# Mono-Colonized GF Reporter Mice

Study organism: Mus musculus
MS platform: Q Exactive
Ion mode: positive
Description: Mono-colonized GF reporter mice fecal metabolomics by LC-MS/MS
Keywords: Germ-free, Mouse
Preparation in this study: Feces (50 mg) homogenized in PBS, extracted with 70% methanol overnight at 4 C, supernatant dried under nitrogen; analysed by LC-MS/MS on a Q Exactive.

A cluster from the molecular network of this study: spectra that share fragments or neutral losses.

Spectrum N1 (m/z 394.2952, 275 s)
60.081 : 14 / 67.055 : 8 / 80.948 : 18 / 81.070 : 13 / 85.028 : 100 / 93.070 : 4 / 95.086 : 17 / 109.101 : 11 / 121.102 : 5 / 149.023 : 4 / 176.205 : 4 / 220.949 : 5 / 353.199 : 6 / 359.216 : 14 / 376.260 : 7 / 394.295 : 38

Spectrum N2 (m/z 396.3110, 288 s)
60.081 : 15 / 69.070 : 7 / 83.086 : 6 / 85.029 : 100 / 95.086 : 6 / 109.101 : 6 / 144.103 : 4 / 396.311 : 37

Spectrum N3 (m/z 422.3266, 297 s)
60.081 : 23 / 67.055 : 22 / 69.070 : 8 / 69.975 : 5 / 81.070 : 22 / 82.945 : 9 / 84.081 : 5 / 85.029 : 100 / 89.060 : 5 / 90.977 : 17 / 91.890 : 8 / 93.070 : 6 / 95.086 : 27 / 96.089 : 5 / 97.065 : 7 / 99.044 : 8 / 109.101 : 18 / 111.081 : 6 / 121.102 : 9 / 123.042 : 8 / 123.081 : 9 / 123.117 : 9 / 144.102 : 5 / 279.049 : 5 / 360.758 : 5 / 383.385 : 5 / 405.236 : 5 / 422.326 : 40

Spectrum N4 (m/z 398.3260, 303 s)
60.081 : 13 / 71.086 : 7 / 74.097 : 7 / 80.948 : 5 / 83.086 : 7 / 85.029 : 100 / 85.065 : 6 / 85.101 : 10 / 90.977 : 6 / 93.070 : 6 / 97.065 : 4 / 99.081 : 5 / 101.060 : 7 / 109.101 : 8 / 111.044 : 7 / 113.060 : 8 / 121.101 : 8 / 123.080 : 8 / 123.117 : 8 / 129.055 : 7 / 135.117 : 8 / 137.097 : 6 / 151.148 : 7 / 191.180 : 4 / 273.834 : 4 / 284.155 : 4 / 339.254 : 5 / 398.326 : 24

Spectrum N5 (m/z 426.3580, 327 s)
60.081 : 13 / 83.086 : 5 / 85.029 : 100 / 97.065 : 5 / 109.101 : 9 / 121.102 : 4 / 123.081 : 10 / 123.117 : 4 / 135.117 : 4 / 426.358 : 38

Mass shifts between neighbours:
N5 = N2 +C2H6 (30.047)
N5 = N4 +C2H4 (28.032)
N5 = N3 +H4 (4.031)
N2 = N1 +H2 (2.016)

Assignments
N5: Assigned ions: 85.029 C4H5O2+, 60.081 C3H10N+. acylcarnitine; CAR 18:1; C25H47NO4; [M+H]+.
N2: Assigned ions: 109.101 C8H13+, 95.086 C7H11+, 85.029 C4H5O2+, 83.086 C6H11+, 69.070 C5H9+, 60.081 C3H10N+. Composition C23H42NO4+; not identified further. Likely class: Fatty Acyls. Estimated probability 1.00.
N4: Main product ions: 123.117 C9H15+, 121.101 C9H13+, 109.101 C8H13+, 85.101 C6H13+, 85.029 C4H5O2+, 60.081 C3H10N+. Lipid: CAR 16:1 (C23H43NO4, [M+H]+).
N3: Composition C25H44NO4+; not identified further. Likely class: Fatty Acyls.
N1: Composition C23H40NO4+; not identified further. Likely class: Fatty Acyls.
